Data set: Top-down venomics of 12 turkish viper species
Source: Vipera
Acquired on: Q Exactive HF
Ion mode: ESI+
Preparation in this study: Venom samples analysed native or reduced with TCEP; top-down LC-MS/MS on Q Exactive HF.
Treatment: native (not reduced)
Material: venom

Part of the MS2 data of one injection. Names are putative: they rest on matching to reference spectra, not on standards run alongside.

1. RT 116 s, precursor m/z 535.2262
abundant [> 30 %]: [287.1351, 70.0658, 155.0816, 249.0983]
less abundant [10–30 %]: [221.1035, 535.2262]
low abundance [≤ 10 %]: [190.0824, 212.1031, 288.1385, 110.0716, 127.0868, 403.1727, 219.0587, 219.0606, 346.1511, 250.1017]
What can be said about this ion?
Ion C22H31N8O8+, likely [M+H]+ of C22H30N8O8; structure open. Class: Polypeptides.
Peaks: m/z 535.2262 precursor; m/z 403.1727 C18H23N6O5+ (C4H8N2O3 lost); m/z 287.1351 C11H19N4O5+; m/z 221.1035 C10H13N4O2+; m/z 212.1031 C9H14N3O3+; m/z 190.0824 C6H12N3O4+; m/z 155.0816 C7H11N2O2+; m/z 127.0868 C6H11N2O+; m/z 110.0716 C5H8N3+; m/z 70.0658 C4H8N+
Candidates for C22H30N8O8 [M+H]+, with the chance of each: O=C(O)CNC(=O)CNC(=O)CNC(=O)C1CCCN1C(=O)C(Cc1cnc[nH]1)NC(=O)C1CCC(=O)N1 (in silico): 0.12; other: 0.88

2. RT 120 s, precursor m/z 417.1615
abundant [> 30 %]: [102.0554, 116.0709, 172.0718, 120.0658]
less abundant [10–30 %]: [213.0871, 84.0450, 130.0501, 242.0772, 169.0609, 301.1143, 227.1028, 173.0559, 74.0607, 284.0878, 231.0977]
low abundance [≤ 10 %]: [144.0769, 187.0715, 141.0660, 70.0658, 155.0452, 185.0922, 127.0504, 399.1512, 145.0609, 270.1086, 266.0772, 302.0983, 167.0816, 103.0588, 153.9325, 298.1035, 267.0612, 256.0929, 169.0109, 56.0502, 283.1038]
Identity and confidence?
Ion formula C16H25N4O9+; adduct and structure open.
Peaks: m/z 399.1512 C16H23N4O8+ (H2O lost); m/z 301.1143 C11H17N4O6+ (C5H8O3 lost); m/z 284.0878 C11H14N3O6+ (C5H11NO3 lost); m/z 270.1086 C11H16N3O5+ (C5H9NO4 lost); m/z 266.0772 C11H12N3O5+ (C5H13NO4 lost); m/z 242.0772 C9H12N3O5+ (C7H13NO4 lost); m/z 231.0977 C9H15N2O5+ (C7H10N2O4 lost); m/z 227.1028 C10H15N2O4+ (C6H10N2O5 lost); m/z 213.0871 C9H13N2O4+; m/z 187.0715 C7H11N2O4+; m/z 185.0922 C8H13N2O3+; m/z 173.0559 C6H9N2O4+; m/z 172.0718 C6H10N3O3+; m/z 169.0609 C7H9N2O3+; m/z 155.0452 C6H7N2O3+; m/z 145.0609 C5H9N2O3+; m/z 144.0769 C5H10N3O2+; m/z 141.0660 C6H9N2O2+; m/z 130.0501 C5H8NO3+; m/z 127.0504 C5H7N2O2+; m/z 120.0658 C4H10NO3+; m/z 116.0709 C5H10NO2+; m/z 102.0554 C4H8NO2+; m/z 84.0450 C4H6NO+; m/z 74.0607 C3H8NO+; m/z 70.0658 C4H8N+
Candidates for C16H26N4O10 [M+H-H2O]+, with the chance of each: CC(O)C(NC(=O)C(CCC(=O)O)NC(=O)CNC(=O)C(N)CCC(=O)O)C(=O)O (in silico): 0.10; other: 0.90

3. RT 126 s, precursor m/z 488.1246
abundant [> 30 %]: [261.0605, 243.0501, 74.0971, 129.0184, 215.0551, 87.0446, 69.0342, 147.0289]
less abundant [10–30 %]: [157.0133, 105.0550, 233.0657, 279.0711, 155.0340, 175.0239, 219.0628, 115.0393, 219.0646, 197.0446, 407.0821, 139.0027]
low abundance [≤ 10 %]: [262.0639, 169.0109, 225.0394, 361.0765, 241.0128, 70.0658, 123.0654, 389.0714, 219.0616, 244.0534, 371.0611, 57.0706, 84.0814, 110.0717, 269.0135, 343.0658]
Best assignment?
Ion formula C16H26NO16+; adduct and structure open. Class: Carboxylic acids and derivatives.
Peaks: m/z 407.0821 C15H19O13+ (CH7NO3 lost); m/z 389.0714 C15H17O12+ (CH9NO4 lost); m/z 371.0611 C15H15O11+ (CH11NO5 lost); m/z 361.0765 C14H17O11+ (C2H9NO5 lost); m/z 279.0711 C10H15O9+; m/z 261.0605 C10H13O8+; m/z 243.0501 C10H11O7+; m/z 233.0657 C9H13O7+; m/z 225.0394 C10H9O6+; m/z 215.0551 C9H11O6+; m/z 197.0446 C9H9O5+; m/z 175.0239 C6H7O6+; m/z 157.0133 C6H5O5+; m/z 155.0340 C7H7O4+; m/z 147.0289 C5H7O5+; m/z 129.0184 C5H5O4+; m/z 123.0654 C4H11O4+; m/z 115.0393 C5H7O3+; m/z 105.0550 C4H9O3+; m/z 87.0446 C4H7O2+; m/z 69.0342 C4H5O+; m/z 57.0706 C4H9+

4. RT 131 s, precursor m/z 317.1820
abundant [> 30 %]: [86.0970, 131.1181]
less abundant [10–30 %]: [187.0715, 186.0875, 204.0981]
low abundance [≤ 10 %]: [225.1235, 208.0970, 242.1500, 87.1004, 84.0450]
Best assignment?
Ion C13H25N4O5+, likely [M+H]+ of C13H24N4O5; structure open. Class: Polypeptides.
Peaks: m/z 242.1500 C11H20N3O3+ (C2H5NO2 lost); m/z 225.1235 C11H17N2O3+ (C2H8N2O2 lost); m/z 208.0970 C11H14NO3+ (C2H11N3O2 lost); m/z 204.0981 C7H14N3O4+ (C6H11NO lost); m/z 187.0715 C7H11N2O4+ (C6H14N2O lost); m/z 186.0875 C7H12N3O3+ (C6H13NO2 lost); m/z 131.1181 C6H15N2O+ (C7H10N2O4 lost); m/z 86.0970 C5H12N+; m/z 84.0450 C4H6NO+

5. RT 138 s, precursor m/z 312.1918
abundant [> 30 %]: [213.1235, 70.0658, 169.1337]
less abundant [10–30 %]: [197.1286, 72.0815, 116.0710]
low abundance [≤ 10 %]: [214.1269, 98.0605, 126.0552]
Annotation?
Neutral formula C15H25N3O4 ([M+H]+); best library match Val-pro-pro, SMILES CC(C)C(N)C(=O)N1CCCC1C(=O)N1CCCC1C(=O)O. Compound class: Polypeptides.
Peaks: m/z 213.1235 C10H17N2O3+ from *N1CCCC1C(=O)N1CCCC1C(=O)O; m/z 197.1286 C10H17N2O2+ from *C(=O)C1CCCN1C(=O)C(N)C(C)C; m/z 169.1337 C9H17N2O+ from *C1CCCN1C(=O)C(N)C(C)C; m/z 116.0710 C5H10NO2+ from *N1CCCC1C(=O)O; m/z 72.0815 C4H10N+ valine immonium; m/z 70.0658 C4H8N+ pyrrolinium (proline/pyrrolidine immonium)

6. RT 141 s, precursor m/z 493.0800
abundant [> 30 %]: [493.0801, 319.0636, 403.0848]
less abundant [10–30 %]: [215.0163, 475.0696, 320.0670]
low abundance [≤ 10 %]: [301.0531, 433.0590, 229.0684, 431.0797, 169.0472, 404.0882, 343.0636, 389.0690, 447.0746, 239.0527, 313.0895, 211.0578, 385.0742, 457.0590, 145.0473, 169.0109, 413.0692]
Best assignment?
Ion C16H22NaO16+, likely [M+Na]+ of C16H22O16; structure open. Class: Carboxylic acids and derivatives.
Peaks: m/z 493.0801 precursor; m/z 475.0696 C16H20NaO15+ (H2O lost); m/z 447.0746 C15H20NaO14+ (CH2O2 lost); m/z 433.0590 C14H18NaO14+ (C2H4O2 lost); m/z 431.0797 C15H20NaO13+ (CH2O3 lost); m/z 403.0848 C14H20NaO12+ (C2H2O4 lost); m/z 389.0690 C13H18NaO12+ (C3H4O4 lost); m/z 343.0636 C12H16NaO10+ (C4H6O6 lost); m/z 319.0636 C10H16NaO10+ (C6H6O6 lost); m/z 313.0895 C12H18NaO8+ (C4H4O8 lost); m/z 301.0531 C10H14NaO9+ (C6H8O7 lost); m/z 239.0527 C9H12NaO6+; m/z 229.0684 C8H14NaO6+; m/z 215.0163 C6H8NaO7+; m/z 211.0578 C8H12NaO5+; m/z 169.0472 C6H10NaO4+
Candidates for C16H22O16 [M+Na]+, with the chance of each: O=C(O)CC(O)(CC(=O)OCC(O)C(O)COC(=O)CC(O)(CC(=O)O)C(=O)O)C(=O)O (in silico): 0.18; O=C(O)CC(O)(CC(=O)OCC(O)C(CO)OC(=O)CC(O)(CC(=O)O)C(=O)O)C(=O)O (in silico): 0.03; other: 0.79

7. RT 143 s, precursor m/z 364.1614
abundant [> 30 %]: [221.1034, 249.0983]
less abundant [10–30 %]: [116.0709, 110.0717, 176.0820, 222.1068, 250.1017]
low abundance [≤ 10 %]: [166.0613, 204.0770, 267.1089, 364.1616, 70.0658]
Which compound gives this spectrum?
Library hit: Pglu-his-pro; C16H21N5O5; [M+H]+; O=C1CCC(C(=O)NC(Cc2cnc[nH]2)C(=O)N2CCCC2C(=O)O)N1. Compound class: Polypeptides.
Peaks: m/z 364.1616 precursor; m/z 267.1089 C11H15N4O4+ (C5H7NO lost); m/z 249.0983 C11H13N4O3+ (C5H9NO2 lost); m/z 221.1034 C10H13N4O2+ from *C(Cc1cnc[nH]1)NC(=O)C1CCC(=O)N1; m/z 204.0770 C10H10N3O2+ (C6H12N2O3 lost); m/z 176.0820 C9H10N3O+ (C7H12N2O4 lost); m/z 166.0613 C7H8N3O2+ (C9H14N2O3 lost); m/z 116.0709 C5H10NO2+; m/z 110.0717 C5H8N3+ histidine immonium; m/z 70.0658 C4H8N+ pyrrolinium (proline/pyrrolidine immonium)

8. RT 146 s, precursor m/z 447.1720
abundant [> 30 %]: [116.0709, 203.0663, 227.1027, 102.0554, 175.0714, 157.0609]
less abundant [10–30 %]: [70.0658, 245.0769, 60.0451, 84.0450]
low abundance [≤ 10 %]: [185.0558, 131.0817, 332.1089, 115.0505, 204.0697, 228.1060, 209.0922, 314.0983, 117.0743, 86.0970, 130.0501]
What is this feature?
Ion C17H27N4O10+, likely [M+H]+ of C17H26N4O10; structure open. Class: Polypeptides.
Peaks: m/z 332.1089 C12H18N3O8+ (C5H9NO2 lost); m/z 245.0769 C9H13N2O6+; m/z 227.1027 C10H15N2O4+; m/z 209.0922 C10H13N2O3+; m/z 203.0663 C7H11N2O5+; m/z 185.0558 C7H9N2O4+; m/z 175.0714 C6H11N2O4+; m/z 157.0609 C6H9N2O3+; m/z 131.0817 C5H11N2O2+; m/z 116.0709 C5H10NO2+; m/z 115.0505 C4H7N2O2+; m/z 102.0554 C4H8NO2+; m/z 84.0450 C4H6NO+; m/z 70.0658 C4H8N+; m/z 60.0451 C2H6NO+
Candidates for C17H26N4O10 [M+H]+, with the chance of each: NC(CO)C(=O)NC(CC(=O)O)C(=O)NC(CCC(=O)O)C(=O)N1CCCC1C(=O)O (in silico): 0.16; other: 0.84

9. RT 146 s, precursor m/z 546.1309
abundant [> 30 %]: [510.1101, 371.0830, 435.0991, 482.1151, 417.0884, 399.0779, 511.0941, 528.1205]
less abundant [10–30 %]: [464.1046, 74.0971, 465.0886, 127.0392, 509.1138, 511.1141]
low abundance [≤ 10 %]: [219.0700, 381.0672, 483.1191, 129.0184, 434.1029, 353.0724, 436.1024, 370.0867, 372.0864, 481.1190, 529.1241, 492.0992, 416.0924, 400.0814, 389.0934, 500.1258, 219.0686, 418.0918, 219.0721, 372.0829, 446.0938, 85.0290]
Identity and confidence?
Precursor ion composition C18H28NO18+; no structure assigned.
Peaks: m/z 528.1205 C18H26NO17+ (H2O lost); m/z 511.0941 C18H23O17+ (H2O + NH3 lost); m/z 510.1101 C18H24NO16+ (2 H2O lost); m/z 500.1258 C17H26NO16+ (CH2O2 lost); m/z 492.0992 C18H22NO15+ (3 H2O lost); m/z 482.1151 C17H24NO15+ (CH2O2 + H2O lost); m/z 465.0886 C17H21O15+ (CH7NO3 lost); m/z 464.1046 C17H22NO14+ (CH6O4 lost); m/z 446.0938 C17H20NO13+ (CH8O5 lost); m/z 435.0991 C13H23O16+ (C5H5NO2 lost); m/z 417.0884 C13H21O15+ (C5H7NO3 lost); m/z 399.0779 C13H19O14+ (C5H9NO4 lost); m/z 389.0934 C12H21O14+ (C6H7NO4 lost); m/z 381.0672 C13H17O13+ (C5H11NO5 lost); m/z 371.0830 C12H19O13+ (C6H9NO5 lost); m/z 353.0724 C12H17O12+ (C6H11NO6 lost); m/z 129.0184 C5H5O4+; m/z 127.0392 C6H7O3+; m/z 85.0290 C4H5O2+; m/z 74.0971 C4H12N+

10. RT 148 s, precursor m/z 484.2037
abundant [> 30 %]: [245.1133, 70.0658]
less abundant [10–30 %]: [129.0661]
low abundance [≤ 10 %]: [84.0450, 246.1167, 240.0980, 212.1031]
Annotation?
Ion formula C20H30N5O9+; adduct and structure open. Class: Polypeptides.
Peaks: m/z 245.1133 C10H17N2O5+; m/z 240.0980 C10H14N3O4+; m/z 212.1031 C9H14N3O3+; m/z 129.0661 C5H9N2O2+; m/z 84.0450 C4H6NO+; m/z 70.0658 C4H8N+

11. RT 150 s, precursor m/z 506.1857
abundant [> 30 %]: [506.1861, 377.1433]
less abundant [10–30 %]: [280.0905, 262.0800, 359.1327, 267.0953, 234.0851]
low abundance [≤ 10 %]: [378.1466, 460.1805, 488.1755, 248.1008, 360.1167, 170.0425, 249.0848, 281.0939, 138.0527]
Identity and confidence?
Ion C20H29N5NaO9+, likely [M+Na]+ of C20H29N5O9; structure open. This ion alone may not settle the call.
Peaks: m/z 506.1861 precursor; m/z 488.1755 C20H27N5NaO8+ (H2O lost); m/z 460.1805 C19H27N5NaO7+ (CH2O2 lost); m/z 377.1433 C15H22N4NaO6+ (C5H7NO3 lost); m/z 280.0905 C10H15N3NaO5+; m/z 267.0953 C10H16N2NaO5+; m/z 262.0800 C10H13N3NaO4+; m/z 248.1008 C10H15N3NaO3+; m/z 234.0851 C9H13N3NaO3+

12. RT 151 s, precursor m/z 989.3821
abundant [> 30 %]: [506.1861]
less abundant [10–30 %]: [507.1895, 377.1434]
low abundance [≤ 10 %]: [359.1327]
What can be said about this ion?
Ion C40H58N10NaO18+, likely [2M+Na]+ of C20H29N5O9; structure open. This ion alone may not settle the call.

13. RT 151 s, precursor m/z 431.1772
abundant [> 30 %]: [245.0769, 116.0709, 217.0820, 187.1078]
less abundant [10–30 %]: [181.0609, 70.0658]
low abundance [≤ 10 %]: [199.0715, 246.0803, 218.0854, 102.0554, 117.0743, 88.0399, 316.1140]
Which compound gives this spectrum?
Ion C17H27N4O9+, likely [M+H]+ of C17H26N4O9; structure open. Class: Polypeptides.
Peaks: m/z 245.0769 C9H13N2O6+ (C8H14N2O3 lost); m/z 217.0820 C8H13N2O5+; m/z 199.0715 C8H11N2O4+; m/z 187.1078 C8H15N2O3+; m/z 181.0609 C8H9N2O3+; m/z 116.0709 C5H10NO2+; m/z 102.0554 C4H8NO2+; m/z 88.0399 C3H6NO2+; m/z 70.0658 C4H8N+
Candidates for C17H26N4O9 [M+H]+, with the chance of each: CC(NC(=O)C(CCC(=O)O)NC(=O)C(N)CC(=O)O)C(=O)N1CCCC1C(=O)O (in silico): 0.11; other: 0.89

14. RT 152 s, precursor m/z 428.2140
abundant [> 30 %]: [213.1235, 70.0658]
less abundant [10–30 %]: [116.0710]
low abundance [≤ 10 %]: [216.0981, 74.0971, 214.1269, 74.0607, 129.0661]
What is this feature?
Ion C18H30N5O7+, likely [M+H]+ of C18H29N5O7; structure open. Class: Polypeptides.
Peaks: m/z 216.0981 C8H14N3O4+; m/z 213.1235 C10H17N2O3+; m/z 129.0661 C5H9N2O2+; m/z 116.0710 C5H10NO2+; m/z 74.0971 C4H12N+; m/z 74.0607 C3H8NO+; m/z 70.0658 C4H8N+

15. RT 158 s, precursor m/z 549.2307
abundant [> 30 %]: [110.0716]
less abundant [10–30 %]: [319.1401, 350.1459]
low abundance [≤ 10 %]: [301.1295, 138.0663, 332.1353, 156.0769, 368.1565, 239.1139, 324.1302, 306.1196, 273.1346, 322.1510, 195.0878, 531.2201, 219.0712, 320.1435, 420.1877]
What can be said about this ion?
Ion C24H33N6O9+, likely [M+H]+ of C24H32N6O9; structure open. Class: Polypeptides.
Peaks: m/z 368.1565 C15H22N5O6+ (C9H11NO3 lost); m/z 156.0769 C6H10N3O2+; m/z 138.0663 C6H8N3O+; m/z 110.0716 C5H8N3+
Candidates for C24H32N6O9 [M+H]+, with the chance of each: CC(O)C(NC(=O)C(N)CCC(=O)O)C(=O)NC(Cc1cnc[nH]1)C(=O)NC(Cc1ccc(O)cc1)C(=O)O (in silico): 0.21; other: 0.79

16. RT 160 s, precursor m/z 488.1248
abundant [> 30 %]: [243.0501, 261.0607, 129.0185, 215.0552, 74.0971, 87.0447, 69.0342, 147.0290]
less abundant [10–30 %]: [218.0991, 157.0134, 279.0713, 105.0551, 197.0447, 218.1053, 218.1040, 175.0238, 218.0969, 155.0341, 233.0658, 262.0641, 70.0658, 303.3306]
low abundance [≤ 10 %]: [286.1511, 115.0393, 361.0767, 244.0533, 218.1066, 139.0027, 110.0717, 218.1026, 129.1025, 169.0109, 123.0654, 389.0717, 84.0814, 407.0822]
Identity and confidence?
Ion formula C16H26NO16+; adduct and structure open. Class: Carboxylic acids and derivatives.
Peaks: m/z 407.0822 C15H19O13+ (CH7NO3 lost); m/z 389.0717 C15H17O12+ (CH9NO4 lost); m/z 361.0767 C14H17O11+ (C2H9NO5 lost); m/z 279.0713 C10H15O9+; m/z 261.0607 C10H13O8+; m/z 243.0501 C10H11O7+; m/z 233.0658 C9H13O7+; m/z 218.1026 C9H16NO5+; m/z 215.0552 C9H11O6+; m/z 197.0447 C9H9O5+; m/z 175.0238 C6H7O6+; m/z 157.0134 C6H5O5+; m/z 155.0341 C7H7O4+; m/z 147.0290 C5H7O5+; m/z 129.0185 C5H5O4+; m/z 123.0654 C4H11O4+; m/z 115.0393 C5H7O3+; m/z 105.0551 C4H9O3+; m/z 87.0447 C4H7O2+; m/z 69.0342 C4H5O+

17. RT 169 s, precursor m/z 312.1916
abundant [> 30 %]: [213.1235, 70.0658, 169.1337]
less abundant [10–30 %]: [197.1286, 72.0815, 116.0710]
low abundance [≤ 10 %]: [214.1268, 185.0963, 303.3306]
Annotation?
Val-pro-pro, C15H25N3O4, [M+H]+, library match (level 2). SMILES CC(C)C(N)C(=O)N1CCCC1C(=O)N1CCCC1C(=O)O. Compound class: Polypeptides.
Peaks: m/z 213.1235 C10H17N2O3+ from *N1CCCC1C(=O)N1CCCC1C(=O)O; m/z 197.1286 C10H17N2O2+ from *C(=O)C1CCCN1C(=O)C(N)C(C)C; m/z 169.1337 C9H17N2O+ from *C1CCCN1C(=O)C(N)C(C)C; m/z 116.0710 C5H10NO2+ from *N1CCCC1C(=O)O; m/z 72.0815 C4H10N+ valine immonium; m/z 70.0658 C4H8N+ pyrrolinium (proline/pyrrolidine immonium)

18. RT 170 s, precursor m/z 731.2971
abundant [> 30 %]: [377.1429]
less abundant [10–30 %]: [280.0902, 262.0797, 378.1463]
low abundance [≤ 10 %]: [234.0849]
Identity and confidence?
Ion C30H44N8NaO12+, likely [2M+Na]+ of C15H22N4O6; structure open. This ion alone may not settle the call.
